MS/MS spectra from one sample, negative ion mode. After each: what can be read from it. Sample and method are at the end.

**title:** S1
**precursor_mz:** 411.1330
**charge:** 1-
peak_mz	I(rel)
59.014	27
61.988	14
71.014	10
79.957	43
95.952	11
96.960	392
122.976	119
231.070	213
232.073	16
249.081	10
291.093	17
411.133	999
Likely formula C16H28O10S ([M-H]-, ion C16H27O10S-). CE 27.5.
Fragment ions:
- 59.014 C2H3O2-
- 96.960 HO4S-
- 122.976 C2H3O4S-
- 231.070 C10H15O4S-
- 411.133 C16H27O10S- (precursor)

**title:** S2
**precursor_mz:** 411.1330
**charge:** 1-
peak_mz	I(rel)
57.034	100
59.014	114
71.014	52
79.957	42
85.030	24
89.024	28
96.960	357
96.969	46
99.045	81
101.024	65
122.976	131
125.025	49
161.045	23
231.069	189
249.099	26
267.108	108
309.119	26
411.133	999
Likely formula C16H28O10S ([M-H]-, ion C16H27O10S-). CE 27.5.
Fragment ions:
- 57.034 C3H5O-
- 59.014 C2H3O2-
- 71.014 C3H3O2-
- 85.030 C4H5O2-
- 89.024 C3H5O3-
- 96.960 HO4S-
- 99.045 C5H7O2-
- 101.024 C4H5O3-
- 122.976 C2H3O4S-
- 125.025 C6H5O3-
- 161.045 C6H9O5-
- 231.069 C10H15O4S-
- 249.099 C10H17O7-
- 267.108 C10H19O8-
- 309.119 C12H21O9-
- 411.133 C16H27O10S- (precursor)

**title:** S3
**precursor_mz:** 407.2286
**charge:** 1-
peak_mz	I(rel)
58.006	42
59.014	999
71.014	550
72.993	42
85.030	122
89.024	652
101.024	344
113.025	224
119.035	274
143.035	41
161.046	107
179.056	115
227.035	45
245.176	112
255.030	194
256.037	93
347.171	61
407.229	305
Composition C19H35O9-; not identified further. CE 27.5.
Fragment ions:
- 59.014 C2H3O2-
- 71.014 C3H3O2-
- 72.993 C2HO3-
- 85.030 C4H5O2-
- 89.024 C3H5O3-
- 101.024 C4H5O3-
- 113.025 C5H5O3-
- 119.035 C4H7O4-
- 143.035 C6H7O4-
- 161.046 C6H9O5-
- 179.056 C6H11O6-
- 245.176 C13H25O4-
- 407.229 C19H35O9- (precursor)

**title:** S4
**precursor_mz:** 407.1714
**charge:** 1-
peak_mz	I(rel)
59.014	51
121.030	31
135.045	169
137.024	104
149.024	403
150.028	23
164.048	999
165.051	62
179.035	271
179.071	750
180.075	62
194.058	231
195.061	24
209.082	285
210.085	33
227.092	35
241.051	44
Likely formula C21H28O8 ([M-H]-, ion C21H27O8-). Class: Dibenzylbutane lignans. CE 27.5.
Fragment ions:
- 59.014 C2H3O2-
- 135.045 C8H7O2-
- 137.024 C7H5O3-
- 149.024 C8H5O3-
- 164.048 C9H8O3-•
- 179.035 C9H7O4-
- 179.071 C10H11O3-
- 194.058 C10H10O4-•
- 209.082 C11H13O4-

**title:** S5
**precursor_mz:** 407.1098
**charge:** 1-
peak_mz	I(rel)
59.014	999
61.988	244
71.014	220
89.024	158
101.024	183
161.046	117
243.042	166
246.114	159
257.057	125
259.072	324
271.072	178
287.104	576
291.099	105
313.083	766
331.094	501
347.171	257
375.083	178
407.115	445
Composition C18H19N2O9-; not identified further. CE 27.5.
Fragment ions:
- 59.014 C2H3O2-
- 71.014 C3H3O2-
- 89.024 C3H5O3-
- 101.024 C4H5O3-
- 161.046 C6H9O5-
- 243.042 C12H7N2O4-
- 246.114 C14H16NO3-
- 257.057 C13H9N2O4-
- 271.072 C14H11N2O4-
- 287.104 C15H15N2O4-
- 291.099 C14H15N2O5-
- 313.083 C16H13N2O5- loss of C2H6O4
- 331.094 C16H15N2O6- loss of C2H4O3
- 407.115 C18H19N2O9- (precursor)

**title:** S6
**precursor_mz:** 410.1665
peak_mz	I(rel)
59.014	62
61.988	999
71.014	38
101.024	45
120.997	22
Unassigned. CE 27.5.

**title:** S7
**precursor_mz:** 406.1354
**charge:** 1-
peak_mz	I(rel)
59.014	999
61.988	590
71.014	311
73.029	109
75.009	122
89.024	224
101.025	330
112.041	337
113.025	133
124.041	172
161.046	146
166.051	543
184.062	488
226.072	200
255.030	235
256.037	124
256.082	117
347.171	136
Best ion formula, uncertain: C16H24NO11-. CE 27.5.
Fragment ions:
- 59.014 C2H3O2-
- 71.014 C3H3O2-
- 73.029 C3H5O2-
- 75.009 C2H3O3-
- 89.024 C3H5O3-
- 101.025 C4H5O3-
- 112.041 C5H6NO2-
- 113.025 C5H5O3-
- 124.041 C6H6NO2-
- 161.046 C6H9O5-
- 166.051 C8H8NO3-
- 184.062 C8H10NO4-

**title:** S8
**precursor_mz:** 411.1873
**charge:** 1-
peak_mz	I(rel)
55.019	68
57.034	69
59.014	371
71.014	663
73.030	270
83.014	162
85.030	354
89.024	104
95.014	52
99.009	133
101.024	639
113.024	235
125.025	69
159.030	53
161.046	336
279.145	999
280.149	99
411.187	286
Composition C17H31O11-; not identified further. Class: Fatty Acyls. CE 27.5.
Fragment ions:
- 55.019 C3H3O-
- 57.034 C3H5O-
- 59.014 C2H3O2-
- 71.014 C3H3O2-
- 73.030 C3H5O2-
- 83.014 C4H3O2-
- 85.030 C4H5O2-
- 89.024 C3H5O3-
- 95.014 C5H3O2-
- 99.009 C4H3O3-
- 101.024 C4H5O3-
- 113.024 C5H5O3-
- 125.025 C6H5O3-
- 159.030 C6H7O5-
- 161.046 C6H9O5-
- 279.145 C12H23O7-
- 411.187 C17H31O11- (precursor)

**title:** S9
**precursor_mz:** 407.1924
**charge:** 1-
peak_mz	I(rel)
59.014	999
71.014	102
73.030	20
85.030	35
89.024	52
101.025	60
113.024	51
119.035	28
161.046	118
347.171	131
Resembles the [M+CH3COO]- spectrum of 2-(hydroxymethyl)-6-[[(1R,4S)-2,2,4-trimethyl-3-oxabicyclo[2.2.2]octan-5-yl]oxy]oxane-3,4,5-triol (CC1(C)OC2(C)CCC1CC2OC1OC(CO)C(O)C(O)C1O, m/z 391.1974); the precursor differs by +O. 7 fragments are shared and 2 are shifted. Ion C18H31O10-, neutral C16H28O8. Suggests an extra oxygen (hydroxylated or oxidized form). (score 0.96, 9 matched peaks). CE 27.5.
Fragment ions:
- 59.014 C2H3O2-
- 71.014 C3H3O2-
- 73.030 C3H5O2-
- 85.030 C4H5O2-
- 89.024 C3H5O3-
- 101.025 C4H5O3-
- 113.024 C5H5O3-
- 161.046 C6H9O5-
- 347.171 C16H27O8- loss of C2H4O2

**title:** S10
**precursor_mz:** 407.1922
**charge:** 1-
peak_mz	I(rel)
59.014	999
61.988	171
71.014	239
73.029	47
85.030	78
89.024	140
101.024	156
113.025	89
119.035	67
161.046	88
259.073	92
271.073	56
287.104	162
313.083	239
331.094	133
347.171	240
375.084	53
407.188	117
Composition C18H31O10-; not identified further. CE 27.5.
Fragment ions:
- 59.014 C2H3O2-
- 71.014 C3H3O2-
- 73.029 C3H5O2-
- 85.030 C4H5O2-
- 89.024 C3H5O3-
- 101.024 C4H5O3-
- 113.025 C5H5O3-
- 119.035 C4H7O4-
- 161.046 C6H9O5-
- 407.188 C18H31O10- (precursor)

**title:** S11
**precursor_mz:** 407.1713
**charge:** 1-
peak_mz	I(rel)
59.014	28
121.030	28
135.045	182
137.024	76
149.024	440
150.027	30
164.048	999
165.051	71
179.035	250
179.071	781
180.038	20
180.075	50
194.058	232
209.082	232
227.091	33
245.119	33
Likely formula C21H28O8 ([M-H]-, ion C21H27O8-). Class: Dibenzylbutane lignans. CE 27.5.
Fragment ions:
- 135.045 C8H7O2-
- 137.024 C7H5O3-
- 149.024 C8H5O3-
- 164.048 C9H8O3-•
- 179.035 C9H7O4-
- 179.071 C10H11O3-
- 194.058 C10H10O4-•
- 209.082 C11H13O4-

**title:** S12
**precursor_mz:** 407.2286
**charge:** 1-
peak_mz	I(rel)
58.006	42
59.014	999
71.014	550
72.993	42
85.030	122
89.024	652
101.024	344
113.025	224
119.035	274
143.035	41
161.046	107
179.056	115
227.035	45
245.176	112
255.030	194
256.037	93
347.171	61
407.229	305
Composition C19H35O9-; not identified further. CE 27.5.
Fragment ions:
- 59.014 C2H3O2-
- 71.014 C3H3O2-
- 72.993 C2HO3-
- 85.030 C4H5O2-
- 89.024 C3H5O3-
- 101.024 C4H5O3-
- 113.025 C5H5O3-
- 119.035 C4H7O4-
- 143.035 C6H7O4-
- 161.046 C6H9O5-
- 179.056 C6H11O6-
- 245.176 C13H25O4-
- 407.229 C19H35O9- (precursor)

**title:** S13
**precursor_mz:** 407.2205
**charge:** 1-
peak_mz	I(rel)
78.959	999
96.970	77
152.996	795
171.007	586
Lipid LPA 16:1 (C19H37O7P, [M-H]-); chains and positions are not fixed. CE 27.5.
Fragment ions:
- 78.959 O3P-
- 96.970 H2O4P-
- 152.996 C3H6O5P-
- 171.007 C3H8O6P-

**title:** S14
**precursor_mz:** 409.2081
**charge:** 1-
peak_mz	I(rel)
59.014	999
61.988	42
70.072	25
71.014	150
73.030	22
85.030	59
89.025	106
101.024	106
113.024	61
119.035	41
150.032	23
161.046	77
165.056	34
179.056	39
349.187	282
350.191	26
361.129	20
Composition C18H33O10-; not identified further. CE 27.5.
Fragment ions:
- 59.014 C2H3O2-
- 71.014 C3H3O2-
- 85.030 C4H5O2-
- 89.025 C3H5O3-
- 101.024 C4H5O3-
- 113.024 C5H5O3-
- 119.035 C4H7O4-
- 161.046 C6H9O5-
- 349.187 C16H29O8- loss of C2H4O2

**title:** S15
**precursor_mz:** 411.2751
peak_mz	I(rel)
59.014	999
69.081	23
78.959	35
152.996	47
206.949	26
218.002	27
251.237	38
Unassigned. CE 27.5.

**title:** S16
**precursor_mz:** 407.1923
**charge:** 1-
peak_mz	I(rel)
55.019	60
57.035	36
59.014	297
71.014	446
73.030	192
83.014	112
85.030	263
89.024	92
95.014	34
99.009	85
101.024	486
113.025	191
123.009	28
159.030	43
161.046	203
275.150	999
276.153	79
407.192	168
Composition C18H31O10-; not identified further. CE 27.5.
Fragment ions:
- 55.019 C3H3O-
- 59.014 C2H3O2-
- 71.014 C3H3O2-
- 73.030 C3H5O2-
- 83.014 C4H3O2-
- 85.030 C4H5O2-
- 89.024 C3H5O3-
- 99.009 C4H3O3-
- 101.024 C4H5O3-
- 113.025 C5H5O3-
- 159.030 C6H7O5-
- 161.046 C6H9O5-
- 275.150 C13H23O6-
- 407.192 C18H31O10- (precursor)

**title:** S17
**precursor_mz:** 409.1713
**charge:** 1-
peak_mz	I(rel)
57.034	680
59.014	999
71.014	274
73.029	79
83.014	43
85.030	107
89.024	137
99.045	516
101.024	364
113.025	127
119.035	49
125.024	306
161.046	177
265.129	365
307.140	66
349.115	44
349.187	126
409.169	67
Composition C17H29O11-; not identified further. CE 27.5.
Fragment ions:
- 57.034 C3H5O-
- 59.014 C2H3O2-
- 71.014 C3H3O2-
- 73.029 C3H5O2-
- 83.014 C4H3O2-
- 85.030 C4H5O2-
- 89.024 C3H5O3-
- 99.045 C5H7O2-
- 101.024 C4H5O3-
- 113.025 C5H5O3-
- 119.035 C4H7O4-
- 125.024 C6H5O3-
- 161.046 C6H9O5-
- 265.129 C11H21O7-
- 307.140 C13H23O8-
- 349.115 C14H21O10- loss of C3H8O
- 409.169 C17H29O11- (precursor)

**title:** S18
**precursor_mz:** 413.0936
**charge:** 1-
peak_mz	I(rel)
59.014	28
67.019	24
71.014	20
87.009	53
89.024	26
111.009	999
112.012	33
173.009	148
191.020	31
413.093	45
Best ion formula, uncertain: C14H21O14-. CE 27.5.
Fragment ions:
- 87.009 C3H3O3-
- 111.009 C5H3O3-
- 173.009 C6H5O6-
- 413.093 C14H21O14- (precursor)

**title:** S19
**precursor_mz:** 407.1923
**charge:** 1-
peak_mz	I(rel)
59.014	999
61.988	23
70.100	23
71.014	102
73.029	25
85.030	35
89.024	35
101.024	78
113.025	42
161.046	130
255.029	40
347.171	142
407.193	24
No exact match. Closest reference: 2-(hydroxymethyl)-6-[[(1R,4S)-2,2,4-trimethyl-3-oxabicyclo[2.2.2]octan-5-yl]oxy]oxane-3,4,5-triol, CC1(C)OC2(C)CCC1CC2OC1OC(CO)C(O)C(O)C1O ([M+CH3COO]- 391.1974), shifted by +15.9949 (+O). 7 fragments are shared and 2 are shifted. Likely C16H28O8, observed as [M+CH3COO]-. Suggests an extra oxygen (hydroxylated or oxidized form). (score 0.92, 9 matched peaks). CE 27.5.
Fragment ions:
- 59.014 C2H3O2-
- 71.014 C3H3O2-
- 73.029 C3H5O2-
- 85.030 C4H5O2-
- 89.024 C3H5O3-
- 101.024 C4H5O3-
- 113.025 C5H5O3-
- 161.046 C6H9O5-
- 407.193 C18H31O10- (precursor)

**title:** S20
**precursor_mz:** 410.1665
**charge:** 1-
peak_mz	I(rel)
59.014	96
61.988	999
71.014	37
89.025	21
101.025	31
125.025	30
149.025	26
The ion is best explained as C16H28NO11-. CE 27.5.
Fragment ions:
- 59.014 C2H3O2-

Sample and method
Study organism: Laurus nobilis
Mass spectrometer: Q Exactive
Title: Reference metabolome of Laurus nobilis, several tissues, redundant spectra removed
